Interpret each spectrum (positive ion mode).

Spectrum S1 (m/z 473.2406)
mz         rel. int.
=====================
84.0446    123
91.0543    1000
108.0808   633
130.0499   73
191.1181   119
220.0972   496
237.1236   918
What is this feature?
The ion is C24H33N4O6+. Retention 1.2 min.
Peak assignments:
  84.0446 C4H6NO+
  91.0543 C7H7+
  108.0808 C7H10N+
  130.0499 C5H8NO3+
  191.1181 C11H15N2O+
  220.0972 C12H14NO3+
  237.1236 C12H17N2O3+

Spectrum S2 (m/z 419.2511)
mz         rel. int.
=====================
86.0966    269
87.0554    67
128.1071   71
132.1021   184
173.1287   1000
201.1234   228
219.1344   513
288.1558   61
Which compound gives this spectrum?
Likely formula C18H34N4O7 ([M+H]+, ion C18H35N4O7+). Retention 2.3 min.
Peak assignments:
  86.0966 C5H12N+
  87.0554 C3H7N2O+
  128.1071 C7H14NO+
  132.1021 C6H14NO2+
  173.1287 C8H17N2O2+
  201.1234 C9H17N2O3+
  219.1344 C9H19N2O4+
  288.1558 C12H22N3O5+ loss of C6H13NO2
Candidates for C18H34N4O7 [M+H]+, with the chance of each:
  CC(C)CC(NC(=O)C(CO)NC(=O)C(CC(C)C)NC(=O)C(N)CO)C(=O)O (in silico): 0.04
  CCC(C)C(NC(=O)C(N)CO)C(=O)NC(CO)C(=O)NC(CC(C)C)C(=O)O (in silico): 0.03
  CCC(C)C(NC(=O)C(CO)NC(=O)C(NC(=O)C(N)CO)C(C)CC)C(=O)O (in silico): 0.03
  none of these: 0.90

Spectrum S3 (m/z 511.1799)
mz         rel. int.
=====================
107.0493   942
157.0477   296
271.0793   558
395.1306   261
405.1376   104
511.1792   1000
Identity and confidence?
Likely formula C22H32O12 ([M+Na]+, ion C22H32NaO12+). Retention 2.3 min.
Peak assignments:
  107.0493 C7H7O+
  157.0477 C5H10NaO4+
  271.0793 C10H16NaO7+
  395.1306 C17H24NaO9+ loss of C5H8O3
  405.1376 C15H26NaO11+ loss of C7H6O
  511.1792 precursor

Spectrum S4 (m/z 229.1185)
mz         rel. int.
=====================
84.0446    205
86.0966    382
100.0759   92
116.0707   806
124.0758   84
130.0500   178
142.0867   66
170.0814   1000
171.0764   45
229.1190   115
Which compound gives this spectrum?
Likely formula C10H16N2O4 ([M+H]+, ion C10H17N2O4+). Class: Carboxylic acids and derivatives. Retention 1.3 min.
Peak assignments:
  84.0446 C4H6NO+ loss of C6H11NO3
  86.0966 C5H12N+ loss of C5H5NO4
  100.0759 C5H10NO+ loss of C5H7NO3
  116.0707 C5H10NO2+ loss of C5H7NO2
  124.0758 C7H10NO+ loss of C3H7NO3
  130.0500 C5H8NO3+ loss of C5H9NO
  142.0867 C7H12NO2+ loss of C3H5NO2
  170.0814 C8H12NO3+ loss of C2H5NO
  171.0764 C7H11N2O3+ loss of C3H6O
  229.1190 precursor

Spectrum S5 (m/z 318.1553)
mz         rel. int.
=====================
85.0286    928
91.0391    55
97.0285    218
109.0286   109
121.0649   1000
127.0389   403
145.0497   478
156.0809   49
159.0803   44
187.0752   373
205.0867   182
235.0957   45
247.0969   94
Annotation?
Salidroside, C14H20O7, [M+NH4]+, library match (level 2). SMILES OCC1OC(OCCc2ccc(O)cc2)C(O)C(O)C1O Ambiguous: 2-[4-(2-hydroxyethyl)phenoxy]-6-(hydroxymethyl)oxane-3,4,5-triol (OCCc1ccc(OC2OC(CO)C(O)C(O)C2O)cc1) fits too. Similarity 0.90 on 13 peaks. Retention 1.1 min.
Peak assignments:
  85.0286 C4H5O2+
  91.0391 C3H7O3+
  97.0285 C5H5O2+
  109.0286 C6H5O2+
  121.0649 C8H9O+ loss of C6H15NO6
  127.0389 C6H7O3+ loss of C8H17NO4
  145.0497 C6H9O4+ loss of C8H15NO3
  159.0803 C11H11O+ loss of C3H13NO6
  187.0752 C12H11O2+ loss of C2H13NO5
  205.0867 C12H13O3+ loss of C2H11NO4

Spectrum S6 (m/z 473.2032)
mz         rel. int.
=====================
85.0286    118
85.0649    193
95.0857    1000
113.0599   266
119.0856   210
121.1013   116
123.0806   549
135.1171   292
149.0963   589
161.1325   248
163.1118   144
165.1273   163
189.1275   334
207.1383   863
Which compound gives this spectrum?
The ion is C22H33O11+. Retention 2.4 min.
Peak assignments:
  85.0286 C4H5O2+
  85.0649 C5H9O+
  95.0857 C7H11+
  113.0599 C6H9O2+
  119.0856 C9H11+
  121.1013 C9H13+
  123.0806 C8H11O+
  135.1171 C10H15+
  149.0963 C10H13O+
  161.1325 C12H17+
  163.1118 C11H15O+
  165.1273 C11H17O+
  189.1275 C13H17O+
  207.1383 C13H19O2+

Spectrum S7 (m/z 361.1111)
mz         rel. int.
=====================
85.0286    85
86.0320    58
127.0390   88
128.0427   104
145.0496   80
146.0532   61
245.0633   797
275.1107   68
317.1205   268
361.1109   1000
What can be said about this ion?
Likely formula C13H22O10 ([M+Na]+, ion C13H22NaO10+). This ion alone may not settle the call. Retention 0.7 min.
Peak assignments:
  85.0286 C4H5O2+
  127.0390 C6H7O3+
  145.0496 C6H9O4+
  245.0633 C8H14NaO7+ loss of C5H8O3
  275.1107 C10H20NaO7+ loss of C3H2O3
  317.1205 C12H22NaO8+ loss of CO2
  361.1109 precursor

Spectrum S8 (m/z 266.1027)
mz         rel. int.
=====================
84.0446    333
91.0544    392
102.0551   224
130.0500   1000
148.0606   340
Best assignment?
N-Phenylacetylglutamic acid, C13H15NO5, [M+H]+, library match (level 2). SMILES c1cccc(CC(=O)NC(CCC(=O)O)C(=O)O)c1. Retention 2.1 min.
Peak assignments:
  84.0446 C4H6NO+ loss of C9H10O4
  91.0544 C7H7+ benzyl/tropylium
  102.0551 C4H8NO2+ loss of C9H8O3
  130.0500 C5H8NO3+ loss of C8H8O2
  148.0606 C5H10NO4+ (*NC(CCC(=O)O)C(=O)O)

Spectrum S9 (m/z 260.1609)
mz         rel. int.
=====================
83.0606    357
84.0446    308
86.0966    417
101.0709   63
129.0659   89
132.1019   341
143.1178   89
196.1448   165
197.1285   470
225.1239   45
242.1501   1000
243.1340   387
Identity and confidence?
Likely formula C11H21N3O4 ([M+H]+, ion C11H22N3O4+). Retention 0.6 min.
Peak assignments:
  83.0606 C4H7N2+ loss of C7H15NO4
  84.0446 C4H6NO+ loss of C7H16N2O3
  86.0966 C5H12N+ loss of C6H10N2O4
  101.0709 C4H9N2O+ loss of C7H13NO3
  129.0659 C5H9N2O2+ loss of C6H13NO2
  132.1019 C6H14NO2+ loss of C5H8N2O2
  143.1178 C7H15N2O+ loss of C4H7NO3
  196.1448 C10H18N3O+ loss of CH2O2 + H2O
  197.1285 C10H17N2O2+ loss of CH5NO2
  225.1239 C11H17N2O3+ loss of H2O + NH3
  242.1501 C11H20N3O3+ loss of H2O
  243.1340 C11H19N2O4+ loss of NH3
Candidates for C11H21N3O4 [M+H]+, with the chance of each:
  Gln-Ile, CCC(C)C(NC(=O)C(N)CCC(N)=O)C(=O)O: 0.10
  Gln-Leu, CC(C)CC(NC(=O)C(N)CCC(N)=O)C(=O)O: 0.06
  none of these: 0.84

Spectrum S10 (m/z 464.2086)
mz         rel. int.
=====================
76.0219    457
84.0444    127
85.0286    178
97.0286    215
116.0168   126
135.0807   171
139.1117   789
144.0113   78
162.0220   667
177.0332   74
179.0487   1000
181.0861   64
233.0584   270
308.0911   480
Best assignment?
Likely formula C19H33N3O8S ([M+H]+, ion C19H34N3O8S+). Retention 2.4 min.
Peak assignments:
  76.0219 C2H6NS+
  84.0444 C4H6NO+
  85.0286 C4H5O2+
  97.0286 C5H5O2+
  116.0168 C4H6NOS+
  135.0807 C9H11O+
  139.1117 C9H15O+
  144.0113 C5H6NO2S+
  162.0220 C5H8NO3S+
  181.0861 C10H13O3+
  308.0911 C10H18N3O6S+ loss of C9H16O2
Candidates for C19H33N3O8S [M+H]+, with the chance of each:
  GSHNA, CCCCCC1OC(O)CC1SCC(NC(=O)CCC(N)C(=O)O)C(=O)NCC(=O)O: 0.43
  4-hydroxynonenal glutathione, CCCCCC(O)C(CC=O)SCC(NC(=O)CCC(N)C(=O)O)C(=O)NCC(=O)O: 0.22
  CCCCCC(O)CC=C(O)NC(CCC(=O)NC(CS)C(=O)NCC(=O)O)C(=O)O: 0.03
  none of these: 0.32

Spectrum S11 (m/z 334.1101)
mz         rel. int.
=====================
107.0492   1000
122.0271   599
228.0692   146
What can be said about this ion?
Likely formula C17H19NO4S ([M+H]+, ion C17H20NO4S+). Class: Carboxylic acids and derivatives. Retention 2.0 min.
Peak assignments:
  107.0492 C7H7O+
  122.0271 C3H8NO2S+
  228.0692 C10H14NO3S+ loss of C7H6O

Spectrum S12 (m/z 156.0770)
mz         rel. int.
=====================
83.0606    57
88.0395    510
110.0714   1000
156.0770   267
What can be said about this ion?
The ion is C6H10N3O2+. Retention 0.6 min.
Peak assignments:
  83.0606 C4H7N2+ loss of C2H3NO2
  88.0395 C3H6NO2+ loss of C3H4N2
  110.0714 C5H8N3+ loss of CH2O2
  156.0770 precursor

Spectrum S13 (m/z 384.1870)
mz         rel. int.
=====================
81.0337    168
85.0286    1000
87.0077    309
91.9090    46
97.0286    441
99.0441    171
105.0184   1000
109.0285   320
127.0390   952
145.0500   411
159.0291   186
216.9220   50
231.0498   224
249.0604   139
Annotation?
Likely formula C15H26O10 ([M+NH4]+, ion C15H30NO10+). Retention 2.4 min.
Peak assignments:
  81.0337 C5H5O+
  85.0286 C4H5O2+
  87.0077 C3H3O3+
  97.0286 C5H5O2+
  99.0441 C5H7O2+
  105.0184 C3H5O4+
  109.0285 C6H5O2+
  127.0390 C6H7O3+
  145.0500 C6H9O4+
  159.0291 C6H7O5+
Candidates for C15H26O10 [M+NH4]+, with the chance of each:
  CCCCOCCOC1OC(COC(=O)CC(=O)O)C(O)C(O)C1O (in silico): 0.19
  none of these: 0.81

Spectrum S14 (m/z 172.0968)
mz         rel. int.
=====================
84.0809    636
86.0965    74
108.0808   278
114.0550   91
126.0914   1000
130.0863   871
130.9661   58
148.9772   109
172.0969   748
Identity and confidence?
Likely formula C8H13NO3 ([M+H]+, ion C8H14NO3+). Retention 1.9 min.
Peak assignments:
  84.0809 C5H10N+ loss of C3H4O3
  86.0965 C5H12N+ loss of C3H2O3
  108.0808 C7H10N+ loss of CH2O2 + H2O
  114.0550 C5H8NO2+ loss of C3H6O
  126.0914 C7H12NO+ loss of CH2O2
  130.0863 C6H12NO2+ loss of C2H2O
  172.0969 precursor

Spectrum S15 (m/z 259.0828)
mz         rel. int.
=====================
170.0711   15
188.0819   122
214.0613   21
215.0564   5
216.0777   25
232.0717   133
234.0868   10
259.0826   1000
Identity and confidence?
Likely formula C12H10N4O3 ([M+H]+, ion C12H11N4O3+). Retention 1.9 min.
Peak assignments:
  170.0711 C10H8N3+ loss of C2H3NO3
  188.0819 C10H10N3O+ loss of C2HNO2
  214.0613 C11H8N3O2+ loss of CH3NO
  215.0564 C10H7N4O2+ loss of C2H4O
  216.0777 C11H10N3O2+ loss of HNCO
  232.0717 C11H10N3O3+ loss of HCN
  259.0826 precursor
Candidates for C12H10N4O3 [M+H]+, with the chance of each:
  8-methoxy-7-methyl-1H-benzo[g]pteridine-2,4-dione, COc1cc2nc3[nH]c(=O)[nH]c(=O)c3nc2cc1C: 0.10
  11-hydroxylumichrome, Cc1cc2nc3[nH]c(=O)[nH]c(=O)c3nc2cc1CO: 0.07
  none of these: 0.83

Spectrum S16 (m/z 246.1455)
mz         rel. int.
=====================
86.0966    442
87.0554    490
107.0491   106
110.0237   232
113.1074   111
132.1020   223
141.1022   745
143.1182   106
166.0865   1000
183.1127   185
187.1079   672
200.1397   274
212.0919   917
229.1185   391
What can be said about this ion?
Likely formula C10H19N3O4 ([M+H]+, ion C10H20N3O4+). Class: Carboxylic acids and derivatives. Retention 0.6 min.
Peak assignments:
  86.0966 C5H12N+ loss of C5H8N2O4
  87.0554 C3H7N2O+ loss of C7H13NO3
  107.0491 C7H7O+ loss of C3H13N3O3
  110.0237 C5H4NO2+ loss of C5H16N2O2
  113.1074 C6H13N2+ loss of C4H7NO4
  132.1020 C6H14NO2+ loss of C4H6N2O2
  141.1022 C7H13N2O+ loss of C3H7NO3
  143.1182 C7H15N2O+ loss of C3H5NO3
  166.0865 C9H12NO2+ loss of CH8N2O2
  183.1127 C9H15N2O2+ loss of CH5NO2
  187.1079 C8H15N2O3+ loss of C2H5NO
  200.1397 C9H18N3O2+ loss of CH2O2
  229.1185 C10H17N2O4+ loss of NH3
Candidates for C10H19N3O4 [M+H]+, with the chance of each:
  Asparaginyl-Isoleucine, CCC(C)C(NC(=O)C(N)CC(N)=O)C(=O)O: 0.18
  Asn-Leu, CC(C)CC(NC(=O)C(N)CC(N)=O)C(=O)O: 0.04
  none of these: 0.78

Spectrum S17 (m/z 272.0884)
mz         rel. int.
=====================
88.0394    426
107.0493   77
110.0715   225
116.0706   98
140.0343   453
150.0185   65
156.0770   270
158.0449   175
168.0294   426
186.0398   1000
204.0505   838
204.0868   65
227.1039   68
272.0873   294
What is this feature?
Likely formula C10H13N3O6 ([M+H]+, ion C10H14N3O6+). Retention 0.5 min.
Peak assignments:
  88.0394 C3H6NO2+ loss of C7H8N2O4
  107.0493 C7H7O+ loss of C3H7N3O5
  110.0715 C5H8N3+ loss of C5H6O6
  116.0706 C5H10NO2+ loss of C5H4N2O4
  140.0343 C6H6NO3+ loss of C4H8N2O3
  150.0185 C7H4NO3+ loss of C3H10N2O3
  156.0770 C6H10N3O2+ loss of C4H4O4
  158.0449 C6H8NO4+ loss of C4H6N2O2
  168.0294 C7H6NO4+ loss of C3H8N2O2
  186.0398 C7H8NO5+ loss of C3H6N2O
  204.0505 C7H10NO6+ loss of C3H4N2
  204.0868 C8H14NO5+ loss of C2N2O
  272.0873 precursor

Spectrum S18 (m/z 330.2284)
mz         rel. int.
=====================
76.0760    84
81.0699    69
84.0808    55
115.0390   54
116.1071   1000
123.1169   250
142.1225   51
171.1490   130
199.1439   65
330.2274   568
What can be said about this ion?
Likely formula C17H31NO5 ([M+H]+, ion C17H32NO5+). Retention 2.1 min.
Peak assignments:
  76.0760 C3H10NO+
  81.0699 C6H9+
  84.0808 C5H10N+
  115.0390 C5H7O3+
  116.1071 C6H14NO+
  123.1169 C9H15+
  142.1225 C8H16NO+ loss of C9H16O4
  330.2274 precursor
Candidates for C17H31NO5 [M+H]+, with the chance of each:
  COCCN1C(C)(C)CC(OC(=O)CCCC(=O)O)CC1(C)C (in silico): 0.09
  COCCN1C(C)(C)CC(OC(=O)CCC(=O)OC)CC1(C)C (in silico): 0.06
  none of these: 0.85

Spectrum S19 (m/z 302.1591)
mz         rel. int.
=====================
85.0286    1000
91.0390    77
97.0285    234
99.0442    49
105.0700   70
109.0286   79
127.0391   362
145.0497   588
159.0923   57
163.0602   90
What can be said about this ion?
C14H20O6, seen as [M+NH4]+. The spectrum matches Phenylethyl 2-Glucoside, OCC1OC(OCCc2ccccc2)C(O)C(O)C1O (MSI level 2). No standard was run, so an isomer is possible. Retention 2.1 min.
Peak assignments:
  85.0286 C4H5O2+
  91.0390 C3H7O3+
  97.0285 C5H5O2+
  99.0442 C5H7O2+
  105.0700 C8H9+ loss of C6H15NO6
  109.0286 C6H5O2+ loss of C8H19NO4
  127.0391 C6H7O3+ loss of C8H17NO3
  145.0497 C6H9O4+ loss of C8H15NO2
  163.0602 C6H11O5+ loss of C8H13NO

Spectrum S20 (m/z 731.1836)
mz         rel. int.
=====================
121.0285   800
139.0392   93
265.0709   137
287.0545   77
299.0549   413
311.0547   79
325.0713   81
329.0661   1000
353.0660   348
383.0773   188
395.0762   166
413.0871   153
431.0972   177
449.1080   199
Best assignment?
Likely formula C34H34O18 ([M+H]+, ion C34H35O18+). Retention 2.3 min.
Peak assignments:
  121.0285 C7H5O2+
  139.0392 C7H7O3+
  265.0709 C13H13O6+
  287.0545 C15H11O6+
  299.0549 C16H11O6+
  311.0547 C17H11O6+
  325.0713 C18H13O6+
  329.0661 C17H13O7+
  353.0660 C19H13O7+
  383.0773 C20H15O8+
  395.0762 C21H15O8+
  413.0871 C21H17O9+
  431.0972 C21H19O10+
  449.1080 C21H21O11+

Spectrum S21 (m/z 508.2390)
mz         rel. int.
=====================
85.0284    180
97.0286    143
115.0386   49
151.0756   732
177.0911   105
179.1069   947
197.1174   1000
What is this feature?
Likely formula C22H34O12 ([M+NH4]+, ion C22H38NO12+). Retention 2.3 min.
Peak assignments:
  85.0284 C4H5O2+
  97.0286 C5H5O2+
  115.0386 C5H7O3+
  151.0756 C9H11O2+
  177.0911 C11H13O2+
  179.1069 C11H15O2+
  197.1174 C11H17O3+

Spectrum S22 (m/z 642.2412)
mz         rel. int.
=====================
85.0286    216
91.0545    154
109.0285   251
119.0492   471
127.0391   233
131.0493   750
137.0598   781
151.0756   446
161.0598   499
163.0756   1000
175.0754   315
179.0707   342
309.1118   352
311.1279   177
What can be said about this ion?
Likely formula C29H36O15 ([M+NH4]+, ion C29H40NO15+). Retention 2.4 min.
Peak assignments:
  85.0286 C4H5O2+
  91.0545 C7H7+
  109.0285 C6H5O2+
  119.0492 C8H7O+
  127.0391 C6H7O3+
  131.0493 C9H7O+
  137.0598 C8H9O2+
  151.0756 C9H11O2+
  161.0598 C10H9O2+
  163.0756 C10H11O2+
  175.0754 C11H11O2+
  179.0707 C10H11O3+
  309.1118 C19H17O4+
  311.1279 C19H19O4+
Candidates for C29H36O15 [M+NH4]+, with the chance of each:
  COc1cc(C=CCO)ccc1OC(CO)C(O)c1ccc(OC2OC(COC(=O)CC(=O)O)C(O)C(O)C2O)c(OC)c1 (in silico): 0.06
  COc1cc(C(OC2OC(COC(=O)CC(=O)O)C(O)C(O)C2O)C(CO)Oc2ccc(C=CCO)cc2OC)ccc1O (in silico): 0.04
  none of these: 0.90

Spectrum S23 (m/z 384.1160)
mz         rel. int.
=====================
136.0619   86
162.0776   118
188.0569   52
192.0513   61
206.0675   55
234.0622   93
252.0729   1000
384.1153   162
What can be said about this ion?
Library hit: S-N6-succinyladenosine; C14H17N5O8; [M+H]+; O=C(O)CC(Nc1ncnc2c1ncn2C1OC(CO)C(O)C1O)C(=O)O. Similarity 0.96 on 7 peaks. Retention 0.7 min.
Peak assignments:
  136.0619 C5H6N5+ protonated adenine
  162.0776 C7H8N5+
  188.0569 C8H6N5O+ loss of C6H12O7
  206.0675 C8H8N5O2+ loss of C6H10O6
  234.0622 C9H8N5O3+ loss of C5H10O5
  252.0729 C9H10N5O4+ (*n1cnc2c(NC(CC(=O)O)C(=O)O)ncnc21)
  384.1153 precursor

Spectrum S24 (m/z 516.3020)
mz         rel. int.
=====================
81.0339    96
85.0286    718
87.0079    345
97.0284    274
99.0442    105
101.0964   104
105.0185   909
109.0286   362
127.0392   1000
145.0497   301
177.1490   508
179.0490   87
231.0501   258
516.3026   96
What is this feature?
Likely formula C22H42O12 ([M+NH4]+, ion C22H46NO12+). Class: Fatty Acyls. Retention 2.3 min.
Peak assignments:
  81.0339 C5H5O+
  85.0286 C4H5O2+
  87.0079 C3H3O3+
  97.0284 C5H5O2+
  99.0442 C5H7O2+
  101.0964 C6H13O+
  105.0185 C3H5O4+
  109.0286 C6H5O2+
  127.0392 C6H7O3+
  145.0497 C6H9O4+
  177.1490 C9H21O3+
  179.0490 C13H7O+
  231.0501 C9H11O7+
  516.3026 precursor

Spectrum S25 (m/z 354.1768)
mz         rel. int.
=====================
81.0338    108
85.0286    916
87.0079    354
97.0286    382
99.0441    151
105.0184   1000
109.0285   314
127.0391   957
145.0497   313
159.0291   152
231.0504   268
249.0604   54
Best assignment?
Likely formula C14H24O9 ([M+NH4]+, ion C14H28NO9+). Class: Fatty Acyls. Retention 2.5 min.
Peak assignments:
  81.0338 C5H5O+
  85.0286 C4H5O2+
  87.0079 C3H3O3+
  97.0286 C5H5O2+
  99.0441 C5H7O2+
  105.0184 C3H5O4+
  109.0285 C6H5O2+
  127.0391 C6H7O3+
  145.0497 C6H9O4+
  159.0291 C6H7O5+ loss of C8H21NO4
Candidates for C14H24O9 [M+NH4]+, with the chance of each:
  CC(C)CCOC1OC(COC(=O)CC(=O)O)C(O)C(O)C1O (in silico): 0.07
  CCCCCOC1OC(COC(=O)CC(=O)O)C(O)C(O)C1O (in silico): 0.05
  none of these: 0.88

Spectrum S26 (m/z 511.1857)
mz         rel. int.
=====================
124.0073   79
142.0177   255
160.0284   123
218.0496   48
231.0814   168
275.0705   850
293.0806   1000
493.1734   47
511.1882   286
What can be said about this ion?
Level 4: C23H23FN8O5 | [M+H]+. Retention 1.1 min.
Peak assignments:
  142.0177 C5H3FN2O2+•
  160.0284 C5H5FN2O3+•
  493.1734 C23H22FN8O4+ loss of H2O
  511.1882 precursor

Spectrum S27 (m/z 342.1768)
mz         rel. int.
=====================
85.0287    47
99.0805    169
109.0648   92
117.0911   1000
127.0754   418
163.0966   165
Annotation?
Likely formula C13H24O9 ([M+NH4]+, ion C13H28NO9+). Retention 1.6 min.
Peak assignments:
  85.0287 C4H5O2+
  99.0805 C6H11O+
  109.0648 C7H9O+
  117.0911 C6H13O2+
  127.0754 C7H11O2+
  163.0966 C7H15O4+ loss of C6H13NO5

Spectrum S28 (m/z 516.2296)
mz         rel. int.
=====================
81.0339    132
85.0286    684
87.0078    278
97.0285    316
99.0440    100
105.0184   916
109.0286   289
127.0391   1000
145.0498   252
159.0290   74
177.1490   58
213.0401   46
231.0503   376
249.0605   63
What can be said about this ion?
Likely formula C20H34O14 ([M+NH4]+, ion C20H38NO14+). Retention 2.3 min.
Peak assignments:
  81.0339 C5H5O+
  85.0286 C4H5O2+
  87.0078 C3H3O3+
  97.0285 C5H5O2+
  99.0440 C5H7O2+
  105.0184 C3H5O4+
  109.0286 C6H5O2+
  127.0391 C6H7O3+
  145.0498 C6H9O4+
  159.0290 C6H7O5+
  177.1490 C9H21O3+
  213.0401 C9H9O6+
  231.0503 C9H11O7+
  249.0605 C9H13O8+

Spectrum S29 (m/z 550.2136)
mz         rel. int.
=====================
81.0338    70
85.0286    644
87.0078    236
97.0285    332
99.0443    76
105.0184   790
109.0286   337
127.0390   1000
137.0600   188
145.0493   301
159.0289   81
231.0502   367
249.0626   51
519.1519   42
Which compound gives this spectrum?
Likely formula C23H32O14 ([M+NH4]+, ion C23H36NO14+). Class: Organooxygen compounds. Retention 2.5 min.
Peak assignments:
  81.0338 C5H5O+
  85.0286 C4H5O2+
  87.0078 C3H3O3+
  97.0285 C5H5O2+
  99.0443 C5H7O2+
  105.0184 C3H5O4+
  109.0286 C6H5O2+
  127.0390 C6H7O3+
  137.0600 C8H9O2+
  145.0493 C6H9O4+
  159.0289 C6H7O5+
  231.0502 C9H11O7+

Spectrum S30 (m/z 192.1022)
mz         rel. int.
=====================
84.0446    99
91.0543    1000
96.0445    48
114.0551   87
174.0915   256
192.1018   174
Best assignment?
The ion is C11H14NO2+. May be an in-source fragment. Retention 2.2 min.
Peak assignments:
  84.0446 C4H6NO+ loss of C7H8O
  91.0543 C7H7+ loss of C4H7NO2
  96.0445 C5H6NO+ loss of C6H8O
  114.0551 C5H8NO2+ loss of C6H6
  174.0915 C11H12NO+ loss of H2O
  192.1018 precursor

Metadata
Source: Cucumis melo and Bacillus subtilis
Mass spectrometer: Q Exactive
Preparation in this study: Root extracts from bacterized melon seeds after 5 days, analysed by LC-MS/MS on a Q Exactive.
Material: seed root
Time: 5 days
Setting: root position: inicio
Dataset: Bacterized roots 3
Repository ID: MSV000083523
